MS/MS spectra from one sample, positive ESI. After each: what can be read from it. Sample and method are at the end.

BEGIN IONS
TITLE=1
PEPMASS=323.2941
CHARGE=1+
69.071 100 C5H9+
57.071 79 C4H9+
83.086 68 C6H11+
81.070 65 C6H9+
95.086 60 C7H11+
71.086 52 C5H11+
55.055 46 C4H7+
97.102 44 C7H13+
109.101 41 C8H13+
111.117 33 C8H15+
85.102 33 C6H13+
67.055 28 C5H7+
107.086 27 C8H11+
133.101 26 C10H13+
END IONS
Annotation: Composition C21H39O2+; not identified further. Energy setting: 27.5.

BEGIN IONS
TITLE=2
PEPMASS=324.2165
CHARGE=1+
86.097 100 C5H12N+
151.112 41 C10H15O+
132.102 30 C6H14NO2+
278.211 27 C17H28NO2+
324.216 22 C18H30NO4+ precursor
133.101 18 C10H13+
105.070 13 C8H9+
93.070 13 C7H9+
147.117 12 C11H15+
109.065 10 C7H9O+
91.055 9 C7H7+
69.071 9 C5H9+
81.070 8 C6H9+
306.206 8 C18H28NO3+
END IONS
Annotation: [M+H]+ of JA-L-Ile (C18H29NO4); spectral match. CCC=CCC1C(=O)CCC1CC(=O)NC(C(=O)O)C(C)CC No standard was run, so an isomer is possible. Belongs to Organic acids and derivatives > Carboxylic acids and derivatives. Energy setting: 27.5.

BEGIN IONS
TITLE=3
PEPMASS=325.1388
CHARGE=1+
145.076 100 C9H9N2+
325.139 93 C15H21N2O6+ precursor
163.086 62 C9H11N2O+
70.066 6 C4H8N+
84.081 6 C5H10N+
85.029 5 C4H5O2+
110.072 5
133.076 4
118.065 4
84.045 3
163.039 2
127.039 2
129.102 2
152.057 2
END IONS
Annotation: Ion C15H21N2O6+, likely [M+H]+ of C15H20N2O6; structure open. Likely class: Organooxygen compounds. Energy setting: 27.5.
Chance of each structure for C15H20N2O6 [M+H]+: Cc1ccc2nc(COC3OC(CO)C(O)C(O)C3O)[nH]c2c1 (in silico), p=0.14; not listed, p=0.86

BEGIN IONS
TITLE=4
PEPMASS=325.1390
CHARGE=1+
325.139 100 C15H21N2O6+ precursor
191.081 92 C10H11N2O2+
147.091 88 C9H11N2+
91.055 66 C7H7+
70.066 50 C4H8N+
281.149 41 C14H21N2O4+
129.102 27 C6H13N2O+
72.081 24 C4H10N+
84.081 21 C5H10N+
86.097 20 C5H12N+
120.081 14 C8H10N+
69.034 9 C4H5O+
84.045 9 C4H6NO+
307.129 8 C15H19N2O5+
END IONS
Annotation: Tentative composition C15H21N2O6+. Energy setting: 27.5.
Chance of each structure for C15H20N2O6 [M+H]+: Quinoxalinedione + 2Methyl +, Cc1cc2[nH]c(=O)c(=O)n(CC(O)C(O)C(O)CO)c2cc1C, p=0.08; Cc1cc2[nH]c(=O)c(=O)n(C(O)C(O)C(O)CCO)c2cc1C (in silico), p=0.06; not listed, p=0.86

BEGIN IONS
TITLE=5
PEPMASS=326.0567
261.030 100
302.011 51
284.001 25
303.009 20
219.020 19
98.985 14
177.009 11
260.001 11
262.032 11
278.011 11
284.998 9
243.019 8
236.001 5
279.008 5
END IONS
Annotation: No annotation. Energy setting: 27.5.

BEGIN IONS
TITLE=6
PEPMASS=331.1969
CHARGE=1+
86.097 100 C5H12N+
189.123 31 C8H17N2O3+
98.984 23
115.087 14 C5H11N2O+
143.081 10 C6H11N2O2+
72.081 10 C4H10N+
256.165 7 C12H22N3O3+
70.066 6 C4H8N+
85.029 5 C4H5O2+
84.081 4 C5H10N+
157.133 4 C8H17N2O+
129.102 4
211.144 4
84.045 3
END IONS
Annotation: Ion C14H27N4O5+, likely [M+H]+ of C14H26N4O5; structure open. Energy setting: 27.5.

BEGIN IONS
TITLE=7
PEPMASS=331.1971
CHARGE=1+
72.081 100 C4H10N+
86.097 92 C5H12N+
147.076 87 C5H11N2O3+
130.050 56 C5H8NO3+
98.984 51
84.081 49 C5H10N+
157.133 35 C8H17N2O+
84.045 32 C4H6NO+
129.102 30 C6H13N2O+
189.123 25 C8H17N2O3+
70.066 20 C4H8N+
185.128 14 C9H17N2O2+
115.087 13 C5H11N2O+
143.081 11 C6H11N2O2+
END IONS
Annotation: Ion C14H27N4O5+, likely [M+H]+ of C14H26N4O5; structure open. Likely class: Polypeptides. Energy setting: 27.5.
Chance of each structure for C14H26N4O5 [M+H]+: Ala-Leu-Gln, CC(C)CC(NC(=O)C(C)N)C(=O)NC(CCC(N)=O)C(=O)O, p=0.25; Ala-Ile-Gln, CCC(C)C(NC(=O)C(C)N)C(=O)NC(CCC(N)=O)C(=O)O, p=0.11; not listed, p=0.64

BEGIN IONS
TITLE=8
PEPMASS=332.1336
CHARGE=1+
86.097 100
85.029 73 C4H5O2+
72.081 32
145.049 32 C6H9O4+
107.049 24 C7H7O+
97.029 22 C5H5O2+
127.039 18 C6H7O3+
123.055 15
98.985 14
153.055 14 C8H9O3+
180.087 13 C6H14NO5+
69.034 13 C4H5O+
185.165 13
199.180 13
END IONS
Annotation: Composition C14H22NO8+; not identified further. Energy setting: 27.5.

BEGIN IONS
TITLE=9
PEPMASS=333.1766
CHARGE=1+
72.081 100 C4H10N+
86.097 28 C5H12N+
175.108 22 C7H15N2O3+
173.128 17 C8H17N2O2+
133.061 14 C4H9N2O3+
60.045 14 C2H6NO+
240.134 12 C11H18N3O3+
200.139 11 C9H18N3O2+
87.056 10 C3H7N2O+
84.081 10 C5H10N+
159.113 9 C7H15N2O2+
129.102 7 C6H13N2O+
201.123 7 C9H17N2O3+
159.076 6 C6H11N2O3+
END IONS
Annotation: Ion C13H25N4O6+, likely [M+H]+ of C13H24N4O6; structure open. Likely class: Polypeptides. Energy setting: 27.5.

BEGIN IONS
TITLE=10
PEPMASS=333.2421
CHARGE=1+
67.055 100 C5H7+
333.242 97 C21H33O3+ precursor
81.070 69 C6H9+
79.055 59 C6H7+
93.070 58 C7H9+
95.086 55 C7H11+
91.055 38 C7H7+
107.086 26 C8H11+
57.034 24 C3H5O+
129.055 23 C6H9O3+
105.070 22 C8H9+
109.101 21 C8H13+
98.985 20
121.101 20 C9H13+
END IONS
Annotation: Composition C21H33O3+; not identified further. Energy setting: 27.5.

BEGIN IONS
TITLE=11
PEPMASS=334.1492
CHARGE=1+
137.060 100 C8H9O2+
85.029 28 C4H5O2+
155.070 11 C8H11O3+
91.055 10 C7H7+
97.029 9 C5H5O2+
145.049 9 C6H9O4+
119.049 8 C8H7O+
69.034 6 C4H5O+
70.066 6
180.087 5 C6H14NO5+
127.039 4 C6H7O3+
81.034 4
86.097 3
61.029 3
END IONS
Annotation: Composition C14H24NO8+; not identified further. Likely class: Organooxygen compounds. Energy setting: 27.5.

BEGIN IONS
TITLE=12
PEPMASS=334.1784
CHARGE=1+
86.097 100 C5H12N+
70.066 60 C4H8N+
157.133 50 C8H17N2O+
120.081 25 C8H10N+
185.128 24 C9H17N2O2+
150.058 18 C5H12NO2S+
84.045 17 C4H6NO+
187.108 14 C8H15N2O3+
161.092 12 C6H13N2O3+
104.053 12 C4H10NS+
144.065 12 C6H10NO3+
72.081 12 C4H10N+
84.081 12 C5H10N+
95.050 11 C6H7O+
END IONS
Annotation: Ion C14H28N3O4S+, likely [M+H]+ of C14H27N3O4S; structure open. Energy setting: 27.5.
Chance of each structure for C14H27N3O4S [M+H]+: Ala-Ile-Met, CCC(C)C(NC(=O)C(C)N)C(=O)NC(CCSC)C(=O)O, p=0.30; Ala-Leu-Met, CSCCC(NC(=O)C(CC(C)C)NC(=O)C(C)N)C(=O)O, p=0.08; not listed, p=0.62

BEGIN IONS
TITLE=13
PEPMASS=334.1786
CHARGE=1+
86.097 100 C5H12N+
157.133 53 C8H17N2O+
70.066 43 C4H8N+
185.128 30 C9H17N2O2+
150.058 20 C5H12NO2S+
120.081 18 C8H10N+
104.053 10 C4H10NS+
72.081 10 C4H10N+
84.045 9 C4H6NO+
187.108 9 C8H15N2O3+
84.081 8 C5H10N+
95.049 8 C6H7O+
110.071 7 C5H8N3+
56.050 7 C3H6N+
END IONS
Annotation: Ion C14H28N3O4S+, likely [M+H]+ of C14H27N3O4S; structure open. Energy setting: 27.5.
Chance of each structure for C14H27N3O4S [M+H]+: Ala-Ile-Met, CCC(C)C(NC(=O)C(C)N)C(=O)NC(CCSC)C(=O)O, p=0.30; Ala-Leu-Met, CSCCC(NC(=O)C(CC(C)C)NC(=O)C(C)N)C(=O)O, p=0.08; not listed, p=0.62

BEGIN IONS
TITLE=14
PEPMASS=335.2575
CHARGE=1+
317.247 100 C21H33O2+
335.258 72 C21H35O3+ precursor
81.070 60 C6H9+
95.086 50 C7H11+
107.086 42 C8H11+
93.070 40 C7H9+
109.101 32 C8H13+
121.101 25 C9H13+
135.117 24 C10H15+
105.070 23 C8H9+
159.117 21 C12H15+
67.055 20 C5H7+
55.055 20 C4H7+
151.111 19 C10H15O+
END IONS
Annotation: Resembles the [M+H-2H2O]+ spectrum of FA 18:2;O3 (m/z 293.2111); the precursor differs by +C3H6. Ion formula C21H35O3+. Most simply C3H6 more (longer chain), position undetermined. Treat the relationship as a lead only. Energy setting: 27.5.

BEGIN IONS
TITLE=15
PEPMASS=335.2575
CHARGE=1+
335.257 100 C21H35O3+ precursor
81.070 50 C6H9+
67.055 48 C5H7+
95.086 41 C7H11+
93.070 27 C7H9+
79.055 23 C6H7+
107.086 18 C8H11+
109.101 18 C8H13+
121.101 15 C9H13+
57.034 14 C3H5O+
135.117 12 C10H15+
55.055 12 C4H7+
91.055 11 C7H7+
69.071 11 C5H9+
END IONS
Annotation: Composition C21H35O3+; not identified further. Energy setting: 27.5.

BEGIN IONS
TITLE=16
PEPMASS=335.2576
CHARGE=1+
335.257 100 C21H35O3+ precursor
81.070 62 C6H9+
67.055 61 C5H7+
95.086 44 C7H11+
93.070 37 C7H9+
79.055 34 C6H7+
109.101 21 C8H13+
107.086 19 C8H11+
57.034 17 C3H5O+
91.055 17 C7H7+
69.071 16 C5H9+
121.101 15 C9H13+
55.055 14 C4H7+
105.070 11 C8H9+
END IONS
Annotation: Composition C21H35O3+; not identified further. Energy setting: 27.5.

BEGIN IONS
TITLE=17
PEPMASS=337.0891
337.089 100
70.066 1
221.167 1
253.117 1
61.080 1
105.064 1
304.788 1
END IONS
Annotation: Unassigned. Energy setting: 27.5.

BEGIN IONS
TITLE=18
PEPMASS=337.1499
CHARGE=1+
120.081 100 C8H10N+
223.107 12 C11H15N2O3+
87.056 4 C3H7N2O+
70.066 3
262.118 3
177.102 3
72.081 2
121.084 2
END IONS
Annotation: Ion C15H21N4O5+, likely [M+H]+ of C15H20N4O5; structure open. Likely class: Polypeptides. Energy setting: 27.5.
Chance of each structure for C15H20N4O5 [M+H]+: NCC(=O)NCC(=O)NCC(=O)NC(Cc1ccccc1)C(=O)O (in silico), p=0.22; not listed, p=0.78

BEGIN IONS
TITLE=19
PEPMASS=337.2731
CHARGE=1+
337.273 100 C21H37O3+ precursor
81.070 50 C6H9+
67.055 50 C5H7+
95.086 39 C7H11+
69.071 32 C5H9+
55.055 24 C4H7+
57.034 16 C3H5O+
83.086 14 C6H11+
109.101 14 C8H13+
79.055 14 C6H7+
93.070 14 C7H9+
91.055 9 C7H7+
97.102 7 C7H13+
107.086 7 C8H11+
END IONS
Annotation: Composition C21H37O3+; not identified further. Energy setting: 27.5.

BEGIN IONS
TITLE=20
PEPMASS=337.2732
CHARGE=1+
337.273 100 C21H37O3+ precursor
67.055 53 C5H7+
81.070 49 C6H9+
95.086 37 C7H11+
69.071 27 C5H9+
55.055 22 C4H7+
79.055 15 C6H7+
93.070 13 C7H9+
109.101 13 C8H13+
57.034 12 C3H5O+
83.086 11 C6H11+
107.086 9 C8H11+
91.055 9 C7H7+
121.101 7 C9H13+
END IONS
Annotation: Composition C21H37O3+; not identified further. Energy setting: 27.5.

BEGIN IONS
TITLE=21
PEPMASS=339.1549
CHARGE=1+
152.070 100 C8H10NO2+
164.070 98 C9H10NO2+
136.076 84 C8H10NO+
303.134 56 C16H19N2O4+
182.081 30 C9H12NO3+
321.144 19 C16H21N2O5+
134.060 18 C8H8NO+
122.060 17 C7H8NO+
124.076 17 C7H10NO+
170.081 15 C8H12NO3+
110.060 8 C6H8NO+
81.070 7 C6H9+
140.070 7 C7H10NO2+
70.066 6 C4H8N+
END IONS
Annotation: Composition C16H23N2O6+; not identified further. Energy setting: 27.5.

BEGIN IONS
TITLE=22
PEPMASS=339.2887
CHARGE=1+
339.289 100 C21H39O3+ precursor
69.071 35 C5H9+
55.055 26 C4H7+
83.086 25 C6H11+
81.070 24 C6H9+
95.086 23 C7H11+
67.055 19 C5H7+
57.034 15 C3H5O+
97.101 13 C7H13+
57.071 12 C4H9+
93.070 11 C7H9+
109.101 11 C8H13+
121.101 10 C9H13+
79.055 9 C6H7+
END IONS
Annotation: Ion C21H39O3+, likely [M+H-H2O]+ of C21H40O4; structure open. Likely class: Glycerolipids. Energy setting: 27.5.

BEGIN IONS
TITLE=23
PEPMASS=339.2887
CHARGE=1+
339.289 100 C21H39O3+ precursor
69.071 36 C5H9+
55.055 25 C4H7+
83.086 22 C6H11+
95.086 20 C7H11+
81.070 20 C6H9+
67.055 18 C5H7+
57.034 15 C3H5O+
57.071 12 C4H9+
97.102 12 C7H13+
93.070 12 C7H9+
121.101 10 C9H13+
109.101 9 C8H13+
79.055 8 C6H7+
END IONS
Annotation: Ion C21H39O3+, likely [M+H-H2O]+ of C21H40O4; structure open. Likely class: Glycerolipids. Energy setting: 27.5.

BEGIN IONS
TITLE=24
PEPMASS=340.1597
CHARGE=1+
85.029 100 C4H5O2+
105.019 88 C3H5O4+
127.039 69 C6H7O3+
70.066 64
87.008 46 C3H3O3+
69.034 38 C4H5O+
86.097 37
97.029 34 C5H5O2+
145.049 33 C6H9O4+
72.081 31
120.081 30
84.081 30
109.029 25 C6H5O2+
231.050 23
END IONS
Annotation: Composition C13H26NO9+; not identified further. Energy setting: 27.5.

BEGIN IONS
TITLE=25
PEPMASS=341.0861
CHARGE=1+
179.034 100 C9H7O4+
123.044 8 C7H7O2+
133.028 8 C8H5O2+
151.039 3 C8H7O3+
341.086 3 C15H17O9+ precursor
END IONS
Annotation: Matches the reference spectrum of Esculin. Formula C15H16O9, ion [M+H]+, structure O=c1ccc2cc(OC3OC(CO)C(O)C(O)C3O)c(O)cc2o1. The isomer Cichoriin (O=c1ccc2cc(O)c(OC3OC(CO)C(O)C(O)C3O)cc2o1) fits about as well. Class: Phenylpropanoids and polyketides > Coumarins and derivatives. Energy setting: 27.5.

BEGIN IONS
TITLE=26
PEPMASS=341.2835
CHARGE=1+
119.086 100 C9H11+
81.070 98 C6H9+
341.283 90 C24H37O+ precursor
95.086 75 C7H11+
93.070 73 C7H9+
121.101 64 C9H13+
323.273 61 C24H35+
107.086 57 C8H11+
105.070 52 C8H9+
283.241 51 C21H31+
149.132 48 C11H17+
109.101 44 C8H13+
159.117 41 C12H15+
163.148 37 C12H19+
END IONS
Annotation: Composition C24H37O+; not identified further. Energy setting: 27.5.

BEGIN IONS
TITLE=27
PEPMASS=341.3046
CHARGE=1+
69.071 100 C5H9+
83.086 81 C6H11+
97.102 58 C7H13+
57.071 50 C4H9+
55.055 50 C4H7+
81.070 48 C6H9+
95.086 47 C7H11+
71.086 39 C5H11+
111.117 32 C8H15+
109.101 31 C8H13+
85.102 21 C6H13+
107.086 19 C8H11+
67.055 19 C5H7+
121.101 18 C9H13+
END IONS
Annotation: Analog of FA 22:1; mass difference +1.9793, +O -CH2. Likely C21H40O3, observed as [M+H]+. The formula is firmer than the structure. Energy setting: 27.5.

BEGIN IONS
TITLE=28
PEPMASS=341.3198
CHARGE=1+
81.070 100 C6H9+
95.086 66 C7H11+
341.321 65 C25H41+ precursor
109.101 41 C8H13+
121.101 35 C9H13+
69.071 33 C5H9+
107.086 32 C8H11+
93.070 27 C7H9+
149.132 25 C11H17+
123.117 25 C9H15+
119.086 21 C9H11+
105.070 19 C8H9+
161.132 19 C12H17+
135.117 18 C10H15+
END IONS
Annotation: Composition C25H41+; not identified further. Energy setting: 27.5.

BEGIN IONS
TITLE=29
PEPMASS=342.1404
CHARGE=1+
180.088 100 C7H10N5O+
180.138 7 C11H18NO+
110.035 4 C4H4N3O+
162.128 3
137.082 2
END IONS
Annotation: Composition C13H20N5O6+; not identified further. Likely class: Purine nucleosides. Energy setting: 27.5.

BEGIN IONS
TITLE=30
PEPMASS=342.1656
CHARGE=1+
195.113 100 C10H15N2O2+
70.066 60 C4H8N+
139.050 38 C6H7N2O2+
324.156 27 C15H22N3O5+
86.097 26 C5H12N+
111.055 23 C5H7N2O+
180.102 22 C10H14NO2+
84.081 19 C5H10N+
167.118 18 C9H15N2O+
110.071 13 C5H8N3+
117.091 12 C6H13O2+
72.081 12 C4H10N+
125.071 11 C6H9N2O+
162.091 11 C10H12NO+
END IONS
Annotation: Ion C15H24N3O6+, likely [M+H]+ of C15H23N3O6; structure open. Likely class: Carboxylic acids and derivatives. Energy setting: 27.5.

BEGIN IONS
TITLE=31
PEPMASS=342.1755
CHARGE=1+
117.091 100 C6H13O2+
163.096 19 C7H15O4+
85.029 12 C4H5O2+
99.081 12 C6H11O+
70.066 6
57.034 5 C3H5O+
127.075 5 C7H11O2+
238.180 4
84.081 4
220.170 4
81.070 3
97.029 3
69.034 2
109.065 2
END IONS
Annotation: Ion C13H28NO9+, likely [M+NH4]+ of C13H24O9; structure open. Likely class: Fatty Acyls. Energy setting: 27.5.

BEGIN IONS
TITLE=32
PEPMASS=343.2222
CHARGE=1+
343.222 100 C17H31N2O5+ precursor
238.180 31 C14H24NO2+
220.169 27 C14H22NO+
256.190 15 C14H26NO3+
325.212 13 C17H29N2O4+
70.066 9 C4H8N+
147.044 9 C9H7O2+
281.222 8 C16H29N2O2+
182.049 7
165.055 5 C9H9O3+
122.097 4 C8H12N+
108.081 3 C7H10N+
94.065 3 C6H8N+
60.045 2 C2H6NO+
END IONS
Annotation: Tentative composition C17H31N2O5+. Energy setting: 27.5.

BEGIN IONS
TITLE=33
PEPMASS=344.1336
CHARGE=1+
147.044 100 C9H7O2+
165.055 65 C9H9O3+
70.066 36
86.097 33
72.081 21
84.081 20
85.029 18 C4H5O2+
119.049 15 C8H7O+
129.102 11
84.045 10
110.072 6
91.055 5 C7H7+
120.081 5
116.071 5
END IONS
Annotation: Composition C15H22NO8+; not identified further. Energy setting: 27.5.

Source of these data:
Species named by the depositors: Carica papaya
Instrument: Q Exactive
Project: Reference metabolome of Carica papaya, several tissues, redundant spectra removed
